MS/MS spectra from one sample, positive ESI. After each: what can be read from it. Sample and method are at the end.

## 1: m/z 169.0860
  71.0864 79 (C5H11+ (loss of C4H2O3))
  72.0817 110
  81.0706 371 (C6H9+ (loss of C3H4O3))
  84.0814 59
  86.0972 244
  95.0860 73 (C7H11+ (loss of C2H2O3))
  100.1125 130
  109.0653 999 (C7H9O+ (loss of C2H4O2))
  110.0605 74
  111.0446 130 (C6H7O2+ (loss of C3H6O))
  123.0808 483 (C8H11O+ (loss of CH2O2))
  127.0757 77 (C7H11O2+ (loss of C2H2O))
  141.0911 64 (C8H13O2+ (loss of CO))
  169.0859 139 (precursor)
What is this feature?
Level 4: C9H13O3+. It comes off at 3.7 min. Energy setting: 30.

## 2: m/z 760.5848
  86.0970 67 (C5H12N+)
  92.1008 62
  125.0001 31
  184.0735 999 (C5H15NO4P+)
What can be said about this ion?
phosphatidylcholine; PC 34:1; C42H82NO8P; [M+H]+. Only the total of carbons and double bonds is known. It comes off at 3.7 min. Energy setting: 30.

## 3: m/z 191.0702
  121.0288 33
  135.0806 58 (C9H11O+ (loss of C2O2))
  149.0235 999 (C8H5O3+ (loss of C3H6))
Identity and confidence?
Ion formula C11H11O3+; adduct and structure open. It comes off at 3.7 min. Energy setting: 30.
Candidates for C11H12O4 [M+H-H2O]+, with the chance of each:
  2-propoxycarbonylbenzoic acid, CCCOC(=O)c1ccccc1C(=O)O 24%
  something else 76%

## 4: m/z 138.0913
  92.1012 9
  96.0815 11 (C6H10N+ (loss of C2H2O))
  110.0970 7 (C7H12N+ (loss of CO))
  120.0810 6 (C8H10N+ (loss of H2O))
  138.0915 999 (precursor)
Best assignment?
Ion formula C8H12NO+; adduct and structure open. It comes off at 3.7 min. Energy setting: 30.

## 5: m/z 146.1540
  58.0661 231 (C3H8N+ (loss of C5H12O))
  62.0608 45 (C2H8NO+ (loss of C6H12))
  86.0972 513 (C5H12N+ (loss of C3H8O))
  87.1050 17
  90.0920 29 (C4H12NO+ (loss of C4H8))
  92.1043 31
  100.1127 350 (C6H14N+ (loss of C2H6O))
  104.1076 510 (C5H14NO+ (loss of C3H6))
  114.1280 16
  128.1430 36
  129.1511 19
  146.1541 999 (precursor)
What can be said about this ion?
C8H20NO+; most likely C8H19NO as [M+H]+. No structure assigned. It comes off at 3.7 min. Energy setting: 30.
Candidates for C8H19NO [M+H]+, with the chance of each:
  N-ethyl-N-propylpropan-1-amine oxide, CCC[N+]([O-])(CC)CCC 31%
  CCCC[N+](C)([O-])CCC (in silico) 6%
  something else 63%

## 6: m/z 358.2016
  52.9851 58
  88.1128 108
  92.1051 260
  97.0652 58 (C6H9O+)
  135.0805 184 (C9H11O+)
  161.0971 151 (C11H13O+)
  191.1068 999 (C12H15O2+)
  215.1086 80 (C14H15O2+)
  244.8046 80
Identity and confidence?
Ion formula C21H28NO4+; adduct and structure open. Class: Benzene and substituted derivatives. It comes off at 3.7 min. Energy setting: 30.

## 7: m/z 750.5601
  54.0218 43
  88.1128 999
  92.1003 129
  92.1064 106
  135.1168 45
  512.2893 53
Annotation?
Not annotated. It comes off at 3.7 min. Energy setting: 30.

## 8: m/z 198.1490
  92.1030 44
  98.0970 65 (C6H12N+)
  99.0810 47 (C6H11O+ (loss of C5H9NO))
  101.0603 129 (C5H9O2+ (loss of C6H11N))
  121.1016 91 (C9H13+ (loss of C2H7NO2))
  122.0966 108 (C8H12N+ (loss of C3H8O2))
  123.0807 999 (C8H11O+ (loss of C3H9NO))
  141.0910 112 (C8H13O2+ (loss of C3H7N))
  181.1225 351 (C11H17O2+ (loss of NH3))
  198.1488 390 (precursor)
Annotation?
Ion formula C11H20NO2+; adduct and structure open. It comes off at 3.7 min. Energy setting: 30.

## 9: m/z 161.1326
  59.0502 55
  67.0552 40 (C5H7+ (loss of C7H10))
  81.0705 55 (C6H9+ (loss of C6H8))
  83.0865 54 (C6H11+ (loss of C6H6))
  91.0550 83 (C7H7+ (loss of C5H10))
  93.0701 74 (C7H9+ (loss of C5H8))
  101.0966 117
  105.0704 311 (C8H9+ (loss of C4H8))
  119.0858 444 (C9H11+ (loss of C3H6))
  133.1013 364 (C10H13+ (loss of C2H4))
  143.0861 55
  161.1326 999 (precursor)
What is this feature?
Ion formula C12H17+; adduct and structure open. It comes off at 3.7 min. Energy setting: 30.

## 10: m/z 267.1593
  92.1040 896
  95.0863 323 (C7H11+)
  109.0653 554 (C7H9O+)
  109.1015 290 (C8H13+)
  120.0013 210
  121.1015 496 (C9H13+)
  123.0808 999 (C8H11O+)
  169.0861 749 (C9H13O3+ (loss of C6H10O))
What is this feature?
Ion formula C15H23O4+; adduct and structure open. It comes off at 3.7 min. Energy setting: 30.

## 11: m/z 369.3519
  81.0706 374 (C6H9+)
  83.0863 228 (C6H11+)
  95.0862 513 (C7H11+)
  97.1018 179 (C7H13+)
  109.1017 473 (C8H13+)
  121.1015 191 (C9H13+)
  123.1171 238 (C9H15+)
  135.1170 434 (C10H15+)
  147.1170 685 (C11H15+)
  149.1328 233 (C11H17+)
  161.1326 565 (C12H17+)
  175.1482 304 (C13H19+)
  215.1796 176 (C16H23+)
  369.3519 999 (precursor)
Best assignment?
Ion formula C27H45+; adduct and structure open. May be an in-source fragment. It comes off at 3.7 min. Energy setting: 30.

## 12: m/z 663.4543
  57.0707 53
  92.1034 108
  214.9025 44
  259.0551 46
  285.8596 59
  383.1400 191
  439.2032 443
  495.2667 999 (C30H40O4P+)
  551.3300 401 (C34H48O4P+)
  607.3928 181 (C38H56O4P+ (loss of C4H8))
  622.1569 65
Annotation?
Neutral formula C42H63O4P ([M+H]+); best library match Tris(2,4-di-tert-butylphenyl)phosphate, SMILES CC(C)(C)c1ccc(OP(=O)(Oc2ccc(C(C)(C)C)cc2C(C)(C)C)Oc2ccc(C(C)(C)C)cc2C(C)(C)C)c(C(C)(C)C)c1. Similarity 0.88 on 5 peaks. It comes off at 3.8 min. Energy setting: 30.

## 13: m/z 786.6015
  80.8970 60
  92.1018 138
  131.1278 60
  184.0736 999 (C5H15NO4P+)
  190.8224 60
Annotation?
[M+H]+ of PC 36:2, C44H84NO8P (rule-based lipid annotation). Only the total of carbons and double bonds is known. It comes off at 3.8 min. Energy setting: 30.

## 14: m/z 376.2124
  88.1126 48
  99.0446 59
  135.0806 556 (C9H11O+)
  161.0960 144 (C11H13O+)
  173.0969 47 (C12H13O+)
  191.1066 999
  209.1177 601 (C12H17O3+)
Best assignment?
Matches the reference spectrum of Bisphenol A (2,3-dihydroxypropyl) glycidyl ether. Formula C21H26O5, ion [M+NH4]+, structure CC(C)(c1ccc(OCC(O)CO)cc1)c1ccc(OCC2CO2)cc1. A positional isomer or stereoisomer could give the same spectrum. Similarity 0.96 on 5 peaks. It comes off at 3.8 min. Energy setting: 30.

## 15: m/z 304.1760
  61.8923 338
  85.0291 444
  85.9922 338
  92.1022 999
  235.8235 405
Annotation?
No annotation. It comes off at 3.8 min. Energy setting: 30.

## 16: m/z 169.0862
  71.0862 81 (C5H11+ (loss of C4H2O3))
  72.0816 88
  81.0706 414 (C6H9+ (loss of C3H4O3))
  86.0972 224
  92.1038 103
  95.0861 86 (C7H11+ (loss of C2H2O3))
  100.1126 105
  109.0653 999 (C7H9O+ (loss of C2H4O2))
  110.0604 88
  111.0447 129 (C6H7O2+ (loss of C3H6O))
  123.0808 558 (C8H11O+ (loss of CH2O2))
  123.1170 73
  127.0755 66 (C7H11O2+ (loss of C2H2O))
  169.0854 136 (precursor)
Which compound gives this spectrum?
Precursor ion composition C9H13O3+; no structure assigned. It comes off at 3.8 min. Energy setting: 30.

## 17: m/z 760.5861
  86.0973 70 (C5H12N+)
  92.0999 69
  92.1058 92
  113.9967 32
  125.0002 46 (C2H6O4P+)
  184.0735 999 (C5H15NO4P+)
  197.1044 35
  240.2793 37
  312.9958 39
  349.7064 32
  425.0443 36
  543.4409 38
  571.4103 38
What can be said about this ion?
Lipid: PC 34:1 (C42H82NO8P, [M+H]+). It comes off at 3.8 min. Energy setting: 30.

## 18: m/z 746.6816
  63.0285 260
  81.0706 302 (C6H9+)
  92.1038 458
  109.1019 408 (C8H13+)
  129.8787 302
  147.1167 407 (C11H15+)
  161.9936 317
  184.0737 974
  369.3526 999 (C27H45+)
  442.7794 420
  445.2577 349
Best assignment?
CE 24:4, C51H84O2, [M+NH4]+; cholesteryl ester by its class-specific fragments. The chain is known only by its carbons and double bonds. It comes off at 3.8 min. Energy setting: 30.

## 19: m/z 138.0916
  96.0813 8 (C6H10N+ (loss of C2H2O))
  110.0970 9 (C7H12N+ (loss of CO))
  120.0810 7 (C8H10N+ (loss of H2O))
  138.0915 999 (precursor)
Which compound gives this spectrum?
Ion formula C8H12NO+; adduct and structure open. It comes off at 3.8 min. Energy setting: 30.
Candidates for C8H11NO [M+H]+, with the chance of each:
  1,2,3,4,5,6-hexahydro-7H-cyclopenta[b]pyridin-7-one, O=C1CCC2=C1NCCC2 18%
  something else 82%

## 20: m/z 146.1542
  58.0661 207 (C3H8N+ (loss of C5H12O))
  62.0609 32 (C2H8NO+ (loss of C6H12))
  72.0816 16
  86.0972 487 (C5H12N+ (loss of C3H8O))
  90.0920 28 (C4H12NO+ (loss of C4H8))
  100.1126 344 (C6H14N+ (loss of C2H6O))
  104.1076 472 (C5H14NO+ (loss of C3H6))
  114.1276 21 (C7H16N+ (loss of CH4O))
  128.1437 49 (C8H18N+ (loss of H2O))
  129.1514 23
  146.1541 999 (precursor)
Which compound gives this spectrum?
C8H20NO+; most likely C8H19NO as [M+H]+. No structure assigned. It comes off at 3.8 min. Energy setting: 30.
Candidates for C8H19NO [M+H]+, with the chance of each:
  N-ethyl-N-propylpropan-1-amine oxide, CCC[N+]([O-])(CC)CCC 31%
  CCCC[N+](C)([O-])CCC (in silico) 6%
  something else 63%

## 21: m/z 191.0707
  135.0801 72
  149.0235 999 (C8H5O3+ (loss of C3H6))
What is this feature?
Ion formula C11H11O3+; adduct and structure open. It comes off at 3.8 min. Energy setting: 30.
Candidates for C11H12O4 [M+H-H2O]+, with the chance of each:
  2-propoxycarbonylbenzoic acid, CCCOC(=O)c1ccccc1C(=O)O 12%
  something else 88%

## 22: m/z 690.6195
  92.1021 999
  95.0864 779 (C7H11+)
  109.1020 775 (C8H13+)
  112.9987 570
  123.9595 574
  161.1336 644 (C12H17+)
  369.3544 800 (C27H45+)
  546.0436 624
  560.2922 712
Best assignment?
[M+NH4]+ of CE 20:4, C47H76O2 (rule-based lipid annotation). It comes off at 3.8 min. Energy setting: 30.

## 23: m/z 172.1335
  58.0660 68 (C3H8N+)
  67.9930 71
  84.0815 212 (C5H10N+ (loss of C4H8O2))
  112.0762 999 (C6H10NO+ (loss of C3H8O))
  125.9709 73
  126.0908 79
  130.0865 135 (C6H12NO2+ (loss of C3H6))
  154.1228 302 (C9H16NO+ (loss of H2O))
  157.9334 82
  172.1333 597 (precursor)
Annotation?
C9H18NO2+; most likely C9H17NO2 as [M+H]+. No structure assigned. It comes off at 3.8 min. Energy setting: 30.

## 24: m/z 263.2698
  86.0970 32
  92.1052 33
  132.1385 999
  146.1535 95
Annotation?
No confident match or formula. It comes off at 3.9 min. Energy setting: 30.

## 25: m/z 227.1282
  69.0707 289 (C5H9+)
  81.0705 313 (C6H9+)
  92.1057 251
  95.0862 264 (C7H11+)
  97.0657 260 (C6H9O+)
  102.1285 646
  109.0652 248 (C7H9O+)
  121.1015 365 (C9H13+)
  123.0810 999 (C8H11O+)
  135.0809 271 (C9H11O+ (loss of C3H8O3))
  149.0234 346
  149.0966 320 (C10H13O+ (loss of C2H6O3))
  167.1060 291
  191.1066 247
What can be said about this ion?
C12H19O4+; most likely C12H18O4 as [M+H]+. No structure assigned. It comes off at 3.9 min. Energy setting: 30.

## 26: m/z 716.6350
  70.8860 362
  76.9733 379
  92.1044 540
  115.8980 389
  118.0551 379
  369.3520 999 (C27H45+)
Annotation?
CE 22:5, C49H78O2, [M+NH4]+; cholesteryl ester by its class-specific fragments. It comes off at 3.9 min. Energy setting: 30.

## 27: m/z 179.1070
  95.0863 211 (C7H11+ (loss of C4H4O2))
  105.0702 136 (C8H9+ (loss of C3H6O2))
  107.0860 139 (C8H11+ (loss of C3H4O2))
  109.0655 88 (C7H9O+ (loss of C4H6O))
  109.1019 158 (C8H13+ (loss of C3H2O2))
  121.0650 198 (C8H9O+ (loss of C3H6O))
  121.1015 313 (C9H13+ (loss of C2H2O2))
  123.1170 105 (C9H15+ (loss of C2O2))
  133.1012 204 (C10H13+ (loss of CH2O2))
  137.0964 999 (C9H13O+ (loss of C2H2O))
  155.9888 80
  161.0963 329 (C11H13O+ (loss of H2O))
  161.1320 97
  179.1065 905 (precursor)
Identity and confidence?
Ion formula C11H15O2+; adduct and structure open. It comes off at 3.9 min. Energy setting: 30.

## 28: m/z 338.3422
  57.0707 616 (C4H9+)
  67.0551 491 (C5H7+)
  69.0707 610 (C5H9+)
  71.0862 463 (C5H11+)
  81.0706 455 (C6H9+)
  83.0862 856 (C6H11+)
  85.1021 372 (C6H13+)
  92.1025 639
  95.0862 819 (C7H11+)
  97.1018 713 (C7H13+)
  111.1172 424 (C8H15+)
  123.1172 386 (C9H15+)
  135.1171 557 (C10H15+)
  338.3435 999 (precursor)
What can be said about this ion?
Tentative: FA 22:1 amide (C22H43NO, [M+H]+). Double-bond position and branching are not determined. It comes off at 3.9 min. Energy setting: 30.

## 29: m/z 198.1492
  92.1019 62
  98.0971 73 (C6H12N+)
  101.0603 71 (C5H9O2+ (loss of C6H11N))
  121.1015 126 (C9H13+ (loss of C2H7NO2))
  122.0965 80 (C8H12N+ (loss of C3H8O2))
  123.0808 999 (C8H11O+ (loss of C3H9NO))
  138.1283 40 (C9H16N+ (loss of C2H4O2))
  141.0911 97 (C8H13O2+ (loss of C3H7N))
  141.8867 37
  158.0766 38
  181.1224 262 (C11H17O2+ (loss of NH3))
  198.1490 392 (precursor)
Annotation?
Ion formula C11H20NO2+; adduct and structure open. It comes off at 3.9 min. Energy setting: 30.

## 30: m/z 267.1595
  97.0652 235 (C6H9O+)
  109.0658 541 (C7H9O+)
  113.0599 321 (C6H9O2+)
  121.1015 410 (C9H13+)
  123.0809 999 (C8H11O+)
  123.1175 290 (C9H15+)
  139.0754 224 (C8H11O2+)
  149.0955 221
  161.1310 240
  169.0859 361 (C9H13O3+ (loss of C6H10O))
Identity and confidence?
Ion formula C15H23O4+; adduct and structure open. It comes off at 3.9 min. Energy setting: 30.
Candidates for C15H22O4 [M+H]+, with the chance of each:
  CC(=O)C=CC12OC1(C)C(OC(C)=O)CCC2(C)C 12%
  CC1=COC2OC3(C)CCC4C(C)CCC1C24OO3 6%
  something else 82%

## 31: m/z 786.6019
  70.0832 120
  85.1096 113
  123.9220 115
  182.0751 129
  184.0735 999 (C5H15NO4P+)
  220.0871 140
  282.9377 221
  383.2645 134
  387.0331 145
  597.2025 147
Best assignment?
Level 3: PC 36:2 | C44H84NO8P | [M+H]+. Sum composition; the individual chains are not resolved. It comes off at 3.9 min. Energy setting: 30.

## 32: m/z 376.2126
  97.0656 58
  116.9474 46
  123.0808 66
  135.0807 689 (C9H11O+)
  158.1222 47
  161.0965 117 (C11H13O+)
  171.0327 51
  173.0968 106 (C12H13O+)
  191.1068 999 (C12H15O2+)
  209.1173 694 (C12H17O3+)
  349.7052 51
Best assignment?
[M+NH4]+ of Bisphenol A (2,3-dihydroxypropyl) glycidyl ether (C21H26O5); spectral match. CC(C)(c1ccc(OCC(O)CO)cc1)c1ccc(OCC2CO2)cc1. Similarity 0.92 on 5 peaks. It comes off at 3.9 min. Energy setting: 30.

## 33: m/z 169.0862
  71.0862 79 (C5H11+ (loss of C4H2O3))
  72.0815 96
  81.0706 367 (C6H9+ (loss of C3H4O3))
  86.0972 222
  92.1036 81
  95.0861 56 (C7H11+ (loss of C2H2O3))
  100.1124 93
  109.0653 999 (C7H9O+ (loss of C2H4O2))
  110.0609 98
  111.0446 146 (C6H7O2+ (loss of C3H6O))
  123.0808 536 (C8H11O+ (loss of CH2O2))
  127.0756 72 (C7H11O2+ (loss of C2H2O))
  151.0753 52 (C9H11O2+ (loss of H2O))
  169.0860 87 (precursor)
Annotation?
Level 4: C9H13O3+. May be an in-source fragment of scan 30. It comes off at 4.0 min. Energy setting: 30.

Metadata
Source: Homo sapiens
MS platform: Thermo Q Exactive Orbitrap
Extract: methanol
Material: melanoma cells
Method: positive ion mode, C18 reversed phase
Strain: A375
Sample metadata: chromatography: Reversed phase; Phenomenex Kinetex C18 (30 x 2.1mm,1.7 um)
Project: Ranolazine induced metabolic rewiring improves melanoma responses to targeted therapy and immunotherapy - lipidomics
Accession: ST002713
